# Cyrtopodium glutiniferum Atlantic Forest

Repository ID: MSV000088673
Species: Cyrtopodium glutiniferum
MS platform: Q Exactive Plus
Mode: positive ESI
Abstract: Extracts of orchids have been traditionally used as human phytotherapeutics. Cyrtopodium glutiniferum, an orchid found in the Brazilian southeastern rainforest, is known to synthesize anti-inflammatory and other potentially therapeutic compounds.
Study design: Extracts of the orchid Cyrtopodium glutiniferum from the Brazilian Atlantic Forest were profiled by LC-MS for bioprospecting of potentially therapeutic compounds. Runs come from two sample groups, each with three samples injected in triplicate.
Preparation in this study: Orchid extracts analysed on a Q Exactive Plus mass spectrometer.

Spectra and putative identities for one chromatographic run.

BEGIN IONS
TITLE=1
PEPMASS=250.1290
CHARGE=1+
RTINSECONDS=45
232.1187 100 C10H18NO5+
214.1080 52 C10H16NO4+
250.1280 21 C10H20NO6+ precursor
233.1226 18
88.0764 17 C4H10NO+
112.0763 15 C6H10NO+
72.0816 13
87.0447 12 C4H7O2+
98.0608 11 C5H8NO+
86.0609 8 C4H8NO+
128.0710 8 C6H10NO2+
97.0292 8 C5H5O2+
215.1125 8
111.0447 7
196.0975 7 C10H14NO3+
100.0763 7 C5H10NO+
126.0917 7
69.0343 6 C4H5O+
70.0660 6 C4H8N+
154.0862 5 C8H12NO2+
186.1125 4
130.0868 4 C6H12NO2+
168.1022 4 C9H14NO2+
116.0711 4
127.0394 4 C6H7O3+
85.0292 4 C4H5O2+
124.0761 4 C7H10NO+
166.0865 4 C9H12NO2+
END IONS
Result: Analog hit: a known compound | O=CC(NCC(O)C(O)CO)C(O)C(O)C(O)CO | [M+H]+ | delta -34.0055 | -H2O2. Formula C10H19NO6, [M+H]+. Treat the relationship as a lead only.

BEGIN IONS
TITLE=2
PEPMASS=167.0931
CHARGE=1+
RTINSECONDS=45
167.0931 100 C7H11N4O+ precursor
139.0981 71 C6H11N4+
122.0717 65 C6H8N3+
81.0455 64 C4H5N2+
96.0451 59 C5H6NO+
124.0398 47
84.9604 25
74.0245 20
150.0665 12 C7H8N3O+
150.0549 9
122.0606 9
122.0968 8
73.0292 8
102.9711 7
140.1019 6
140.0820 6 C6H10N3O+
109.0404 6 C5H5N2O+
121.0764 5
126.0553 5
95.0373 4
95.0609 4 C5H7N2+
123.0754 4
125.0711 4 C6H9N2O+
103.0393 4
123.0920 3
120.9810 3
108.0449 3 C6H6NO+
124.0876 3 C6H10N3+
END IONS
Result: Ion C7H11N4O+, likely [M+H]+ of C7H10N4O; structure open.
Candidates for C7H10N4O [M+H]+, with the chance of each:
  4-amino-5-formamidomethyl-2-methylpyrimidine, Cc1ncc(CNC=O)c(N)n1: 0.41
  something else: 0.59

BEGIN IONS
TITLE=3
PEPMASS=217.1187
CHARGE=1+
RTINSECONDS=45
154.0866 100 C8H12NO2+
172.0972 51 C8H14NO3+
126.0919 34 C7H12NO+
158.0816 29 C7H12NO3+
70.0660 26 C4H8N+
84.0815 24 C5H10N+
200.1285 19
200.0893 16
116.0712 13 C5H10NO2+
84.0451 11 C4H6NO+
88.0764 10 C4H10NO+
85.0291 10 C4H5O2+
130.0866 8 C6H12NO2+
115.0873 8 C5H11N2O+
199.1069 8
157.0975 7 C7H13N2O2+
109.0767 7 C6H9N2+
130.0503 7 C5H8NO3+
175.1200 6
72.0816 6 C4H10N+
108.0815 6 C7H10N+
112.0762 6 C6H10NO+
71.0499 5 C4H7O+
86.0606 5 C4H8NO+
113.0717 5 C5H9N2O+
182.0814 5 C9H12NO3+
112.0876 5
87.0686 5
END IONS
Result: Ion C9H17N2O4+, likely [M+H]+ of C9H16N2O4; structure open. Class: Carboxylic acids and derivatives.

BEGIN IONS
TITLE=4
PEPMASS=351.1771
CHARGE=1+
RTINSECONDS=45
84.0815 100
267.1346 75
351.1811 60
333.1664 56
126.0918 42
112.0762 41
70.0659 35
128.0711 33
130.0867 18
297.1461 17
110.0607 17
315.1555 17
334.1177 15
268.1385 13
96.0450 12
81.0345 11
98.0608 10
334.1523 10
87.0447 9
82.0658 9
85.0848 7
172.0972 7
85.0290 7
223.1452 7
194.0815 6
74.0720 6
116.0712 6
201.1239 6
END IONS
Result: No confident match or formula.

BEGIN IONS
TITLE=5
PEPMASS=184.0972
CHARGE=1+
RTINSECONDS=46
126.0555 100 C6H8NO2+
184.0973 73 C9H14NO3+ precursor
138.0919 48 C8H12NO+
80.0503 33 C5H6N+
73.0292 27 C3H5O2+
167.0706 26 C9H11O3+
74.0245 19 C2H4NO2+
121.0654 15 C8H9O+
95.0499 13 C6H7O+
104.1077 13
140.0346 13 C6H6NO3+
127.0591 10
167.0825 8
81.0343 8 C5H5O+
149.0714 7
139.0958 6
107.0498 6 C7H7O+
166.0869 6 C9H12NO2+
84.9605 5
121.0764 4
70.0659 4 C4H8N+
149.0600 4
111.0810 4
168.0751 4
93.0704 3
112.0399 3
107.0612 3
END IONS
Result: The ion is C9H14NO3+. Class: Carboxylic acids and derivatives.

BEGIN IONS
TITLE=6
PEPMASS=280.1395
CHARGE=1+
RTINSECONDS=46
262.1293 100 C11H20NO6+
216.1237 47 C10H18NO4+
244.1187 32 C11H18NO5+
72.0816 32 C4H10N+
130.0866 25 C6H12NO2+
84.0815 24 C5H10N+
263.1327 20
118.0868 17 C5H12NO2+
198.1129 15 C10H16NO3+
280.1400 12 C11H22NO7+ precursor
102.0921 12 C5H12NO+
97.0291 9 C5H5O2+
234.1349 9 C10H20NO5+
114.0917 7 C6H12NO+
127.0395 7
217.1272 7
112.0397 6
85.0291 6 C4H5O2+
143.0579 5
196.0976 5 C10H14NO3+
161.0686 5
87.0320 5
245.1214 5
150.0917 4 C9H12NO+
154.0865 4 C8H12NO2+
69.0342 4
END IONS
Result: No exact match. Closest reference: a known compound, CC(C)(C)C(N)C(=O)OCC(=O)C(O)C(O)C(O)CO ([M+H]+ 294.1547), shifted by -14.0157 (-CH2). Formula C11H21NO7, [M+H]+. Treat the relationship as a lead only.

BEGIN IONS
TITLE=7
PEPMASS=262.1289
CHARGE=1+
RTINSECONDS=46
262.1293 100 C11H20NO6+ precursor
216.1236 87 C10H18NO4+
244.1186 66 C11H18NO5+
72.0816 58 C4H10N+
118.0868 34 C5H12NO2+
84.0816 31 C5H10N+
198.1129 29 C10H16NO3+
97.0292 18 C5H5O2+
130.0868 18 C6H12NO2+
127.0395 16 C6H7O3+
234.1337 13
85.0293 12 C4H5O2+
87.0323 12
102.0921 12 C5H12NO+
143.0585 12
161.0688 12
112.0399 11 C5H6NO2+
69.0343 10 C4H5O+
196.0977 9 C10H14NO3+
114.0923 9 C6H12NO+
217.1275 9
154.0864 9 C8H12NO2+
150.0918 8 C9H12NO+
245.1232 8
156.0774 6
110.0720 6
107.0497 5 C7H7O+
99.0447 5 C5H7O2+
END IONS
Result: The ion is C11H20NO6+. Class: Carboxylic acids and derivatives. Possibly an in-source product of 6.

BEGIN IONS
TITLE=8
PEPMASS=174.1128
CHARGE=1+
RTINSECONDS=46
87.0448 100 C4H7O2+
174.1129 79 C8H16NO3+ precursor
156.1024 75 C8H14NO2+
138.0916 54 C8H12NO+
88.0764 46 C4H10NO+
114.0555 43
70.0659 41 C4H8N+
110.0970 37 C7H12N+
86.0607 35 C4H8NO+
128.1075 15
112.0762 12
84.0815 10
157.1059 10
116.0710 10 C5H10NO2+
128.0711 10
130.0866 6
84.0454 5
69.0344 5 C4H5O+
139.0949 5
88.0480 5
60.0564 4
82.0658 4
96.0813 4
115.0587 3
111.1002 3
END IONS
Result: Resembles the [M+H]+ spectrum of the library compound (CC(CO)NCCCC(=O)O, m/z 162.1125); the precursor differs by +C. Formula C8H15NO3, [M+H]+. The scaffold is a hypothesis.

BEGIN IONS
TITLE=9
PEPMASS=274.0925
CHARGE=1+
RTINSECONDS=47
97.0291 100 C5H5O2+
130.0504 99 C5H8NO3+
238.0716 58 C11H12NO5+
84.0451 39 C4H6NO+
256.0824 27 C11H14NO6+
192.0660 22 C10H10NO3+
142.0503 20 C6H8NO3+
226.0715 18 C10H12NO5+
114.0555 18 C5H8NO2+
109.0290 17 C6H5O2+
274.0933 14 C11H16NO7+ precursor
164.0710 12 C9H10NO2+
154.0503 11 C7H8NO3+
239.0749 10
131.0539 8
256.1306 7
98.0326 6
127.0394 6 C6H7O3+
70.0660 6 C4H8N+
257.0857 5
81.0342 5 C5H5O+
193.0693 4
142.0867 4
68.0503 3
126.0555 3
210.0773 3
180.0665 3
84.0815 3
END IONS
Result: The ion is C11H16NO7+. Class: Carboxylic acids and derivatives.

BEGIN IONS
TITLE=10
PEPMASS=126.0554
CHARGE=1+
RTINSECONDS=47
108.0450 100 C6H6NO+
126.0555 85 C6H8NO2+ precursor
109.0483 13
69.0344 7 C4H5O+
81.0343 5 C5H5O+
109.0290 5 C6H5O2+
80.0503 3
END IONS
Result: The ion is C6H8NO2+.

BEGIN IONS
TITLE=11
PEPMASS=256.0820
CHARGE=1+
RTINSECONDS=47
97.0291 100 C5H5O2+
155.0819 36
124.0398 33 C6H6NO2+
114.0555 26 C5H8NO2+
142.0503 12 C6H8NO3+
238.0715 11 C11H12NO5+
130.0504 11 C5H8NO3+
256.0821 10 C11H14NO6+ precursor
84.0451 9 C4H6NO+
180.0659 8 C9H10NO3+
226.0716 7 C10H12NO5+
98.0324 7
192.0660 6 C10H10NO3+
109.0291 6 C6H5O2+
127.0397 5 C6H7O3+
83.0611 5
222.0766 4
70.0659 4 C4H8N+
69.0343 4 C4H5O+
127.0508 4
164.0710 4 C9H10NO2+
86.0608 4
167.1183 4
154.0502 3
156.0860 3
125.0431 3
END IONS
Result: The ion is C11H14NO6+. Class: Carboxylic acids and derivatives.

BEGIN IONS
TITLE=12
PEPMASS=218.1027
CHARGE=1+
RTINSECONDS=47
154.0867 100 C8H12NO2+
172.0973 49 C8H14NO3+
218.1031 45 C9H16NO5+ precursor
126.0919 42 C7H12NO+
200.1286 37
84.0451 35 C4H6NO+
130.0505 26 C5H8NO3+
200.0910 24
148.0609 23 C5H10NO4+
85.0292 15 C4H5O2+
155.0906 15
88.0764 14 C4H10NO+
158.0818 13 C7H12NO3+
84.0815 13 C5H10N+
70.0659 13 C4H8N+
72.0816 10 C4H10N+
90.0558 10 C3H8NO2+
126.0555 9 C6H8NO2+
102.0556 9 C4H8NO2+
108.0814 9 C7H10N+
182.0819 8 C9H12NO3+
156.0658 7 C7H10NO3+
187.1082 7
87.0447 7 C4H7O2+
140.0712 6 C7H10NO2+
87.0686 6
71.0501 6 C4H7O+
86.0608 6 C4H8NO+
END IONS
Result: Ion C9H16NO5+, likely [M+H]+ of C9H15NO5; structure open. Class: Carboxylic acids and derivatives.
Candidates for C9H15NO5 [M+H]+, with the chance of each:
  CC(=O)C(C)NC(CCC(=O)O)C(=O)O (in silico): 0.18
  something else: 0.82

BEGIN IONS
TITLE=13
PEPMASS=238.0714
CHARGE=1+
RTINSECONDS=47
192.0660 100 C10H10NO3+
238.0715 99 C11H12NO5+ precursor
109.0290 95 C6H5O2+
164.0711 66 C9H10NO2+
154.0503 62 C7H8NO3+
81.0342 28 C5H5O+
220.0817 19
97.0290 18 C5H5O2+
84.0451 17 C4H6NO+
193.0698 16
126.0555 14 C6H8NO2+
108.0451 13 C6H6NO+
142.0504 13 C6H8NO3+
84.0815 10
114.0555 10 C5H8NO2+
147.0446 10 C9H7O2+
165.0744 10
160.0612 9
210.0768 9 C10H12NO4+
130.0505 9 C5H8NO3+
174.0555 8 C10H8NO2+
146.0605 8 C9H8NO+
136.0765 8 C8H10NO+
113.0240 8 C5H5O3+
110.0322 8
85.0293 7 C4H5O2+
96.0451 7 C5H6NO+
110.0608 6 C6H8NO+
END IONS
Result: The ion is C11H12NO5+. Class: Carboxylic acids and derivatives.

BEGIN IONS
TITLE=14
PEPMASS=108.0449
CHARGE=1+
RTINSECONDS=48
108.0450 100 C6H6NO+ precursor
80.0503 34 C5H6N+
53.0395 16 C4H5+
81.0342 16 C5H5O+
68.0139 11 C3H2NO+
55.0188 8 C3H3O+
81.0537 2
96.0450 1
54.0429 1
END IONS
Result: The ion is C6H6NO+.
Candidates, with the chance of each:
  3-amino-4-hydroxycyclohexa-2,5-dien-1-one, NC1=CC(=O)C=CC1O as [M+H-H2O]+: 0.06
  Pyridine-3-carbaldehyde, O=Cc1cccnc1 as [M+H]+: 0.05
  something else: 0.89

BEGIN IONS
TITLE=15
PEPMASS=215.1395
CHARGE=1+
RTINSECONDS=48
72.0816 100 C4H10N+
215.1396 38 C10H19N2O3+ precursor
156.1024 18 C8H14NO2+
70.0660 11 C4H8N+
73.0849 5
198.1244 3
87.0448 3
END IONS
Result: The ion is C10H19N2O3+. Class: Carboxylic acids and derivatives.

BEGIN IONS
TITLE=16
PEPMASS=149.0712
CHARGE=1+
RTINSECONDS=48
108.0449 100 C6H6NO+
126.0554 73
109.0482 10
127.0589 9
149.0713 5 C8H9N2O+ precursor
END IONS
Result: The ion is C8H9N2O+.

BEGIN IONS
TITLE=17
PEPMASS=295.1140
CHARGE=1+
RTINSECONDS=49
259.0933 100 C10H15N2O6+
211.0719 92 C9H11N2O4+
87.0561 36 C3H7N2O+
277.1035 35 C10H17N2O7+
194.0454 33 C9H8NO4+
138.0554 27 C7H8NO2+
278.0865 25
278.1253 24
97.0290 20 C5H5O2+
122.0606 19 C7H8NO+
108.0452 19 C6H6NO+
81.0342 16 C5H5O+
126.0560 16 C6H8NO2+
133.0611 16 C4H9N2O3+
150.0557 15 C8H8NO2+
130.0869 15 C6H12NO2+
127.0398 14 C6H7O3+
85.0291 14 C4H5O2+
84.0815 13 C5H10N+
158.0819 13 C7H12NO3+
88.0401 13 C3H6NO2+
96.0450 13 C5H6NO+
154.0500 13 C7H8NO3+
260.1148 12
84.0454 12 C4H6NO+
166.0504 12 C8H8NO3+
69.0343 11 C4H5O+
98.0606 11 C5H8NO+
END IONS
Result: Ion C10H19N2O8+, likely [M+H]+ of C10H18N2O8; structure open.
Candidates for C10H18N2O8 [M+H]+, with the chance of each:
  Fructose-asparagine, NC(=O)CC(NCC(=O)C(O)C(O)C(O)CO)C(=O)O: 0.11
  NC(=O)CC(N)C(=O)OC(C=O)C(O)C(O)C(O)CO: 0.08
  something else: 0.81

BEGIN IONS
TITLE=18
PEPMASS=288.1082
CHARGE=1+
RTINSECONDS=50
126.0555 100 C6H8NO2+
288.1085 86 C12H18NO7+ precursor
127.0396 36 C6H7O3+
108.0451 27 C6H6NO+
70.0660 20 C4H8N+
85.0291 15 C4H5O2+
271.1299 15
270.0979 15 C12H16NO6+
127.0872 15
84.0815 13 C5H10N+
97.0292 13 C5H5O2+
114.0920 12 C6H12NO+
69.0343 11 C4H5O+
270.1343 10
109.0290 9 C6H5O2+
271.1660 8
99.0448 8 C5H7O2+
81.0343 8 C5H5O+
127.0588 8
95.0611 8
113.0717 7
142.0866 7 C7H12NO2+
252.0867 7
126.0917 6 C7H12NO+
257.1129 6
98.0608 6 C5H8NO+
253.1195 5
181.0977 5
END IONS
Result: Ion C12H18NO7+, likely [M+H]+ of C12H17NO7; structure open.

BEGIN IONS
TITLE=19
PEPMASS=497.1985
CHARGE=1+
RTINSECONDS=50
138.0553 100 C7H8NO2+
126.0555 58 C6H8NO2+
276.1084 54 C11H18NO7+ (*C1C(CO)OC(O)C(NC(C)=O)C1OC(C)C(=O)O)
204.0871 33 C8H14NO5+ HexNAc oxonium
84.0452 33 C4H6NO+
186.0766 17 C8H12NO4+
168.0659 17 C8H10NO3+
144.0659 16 C6H10NO3+
96.0450 8
277.1118 8
139.0589 8
98.0609 7 C5H8NO+
222.0987 6
130.0869 5
127.0593 4
479.1861 3
END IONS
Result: [M+H]+, C19H32N2O13, CC(=O)NC1C(OC2C(CO)OC(O)C(NC(C)=O)C2OC(C)C(=O)O)OC(CO)C(O)C1O, (NAG)(NAM)-None [level 2]. Belongs to Organic oxygen compounds / Organooxygen compounds.

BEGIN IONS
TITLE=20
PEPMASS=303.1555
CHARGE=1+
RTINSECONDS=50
303.1562 100 C13H23N2O6+ precursor
98.0608 25 C5H8NO+
142.1230 25 C8H16NO+
84.0815 25 C5H10N+
71.0500 24 C4H7O+
286.1300 23 C13H20NO6+
99.0448 18 C5H7O2+
154.0867 18 C8H12NO2+
116.0712 17 C5H10NO2+
107.0498 17 C7H7O+
70.0659 14 C4H8N+
213.1238 12 C10H17N2O3+
142.0869 9 C7H12NO2+
188.0921 9 C8H14NO4+
141.1025 9 C7H13N2O+
184.0977 8 C9H14NO3+
140.0709 7 C7H10NO2+
285.1462 7 C13H21N2O5+
97.0292 7 C5H5O2+
285.1106 7
250.1084 6 C13H16NO4+
176.0711 6 C10H10NO2+
82.0660 6 C5H8N+
235.1087 6 C12H15N2O3+
218.0821 6 C12H12NO3+
152.0706 6 C8H10NO2+
114.0556 5 C5H8NO2+
142.0503 5 C6H8NO3+
END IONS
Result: Ion C13H23N2O6+, likely [M+H]+ of C13H22N2O6; structure open.

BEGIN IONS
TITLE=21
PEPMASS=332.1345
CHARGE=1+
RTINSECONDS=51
332.1347 100 C14H22NO8+ precursor
108.0814 93 C7H10N+
152.0711 69 C8H10NO2+
314.1240 25
130.0867 14 C6H12NO2+
84.0815 14 C5H10N+
136.0762 13 C8H10NO+
267.1348 12
124.0763 10 C7H10NO+
170.0816 9 C8H12NO3+
134.0606 8 C8H8NO+
109.0847 8
85.0292 7 C4H5O2+
126.0922 6 C7H12NO+
315.1247 5
69.0344 5 C4H5O+
106.0659 5 C7H8N+
97.0292 4 C5H5O2+
153.0743 4
81.0342 4
154.0865 3
70.0658 3
315.1560 3
127.0394 3
297.1451 3
123.0682 3
END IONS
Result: The ion is C14H22NO8+. Class: Pyridines and derivatives.

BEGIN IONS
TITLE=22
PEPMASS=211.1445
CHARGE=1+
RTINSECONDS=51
110.0607 100 C6H8NO+
211.1448 99 C11H19N2O2+ precursor
152.0711 66 C8H10NO2+
108.0451 64 C6H6NO+
194.0815 55
176.1075 53 C11H14NO+
169.0977 49 C8H13N2O2+
87.0448 46 C4H7O2+
111.0923 43 C6H11N2+
127.0871 42 C6H11N2O+
126.0554 34 C6H8NO2+
84.0815 33 C5H10N+
136.0398 31
166.0863 30 C9H12NO2+
96.0451 29 C5H6NO+
98.0608 29 C5H8NO+
151.0871 28 C8H11N2O+
80.0503 27 C5H6N+
109.0768 26 C6H9N2+
176.0710 26
82.0659 26 C5H8N+
81.0455 25 C4H5N2+
167.1547 24 C10H19N2+
142.0869 24 C7H12NO2+
71.0612 22 C3H7N2+
122.0606 22 C7H8NO+
148.0763 22 C9H10NO+
194.1167 22
END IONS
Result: The ion is C11H19N2O2+.
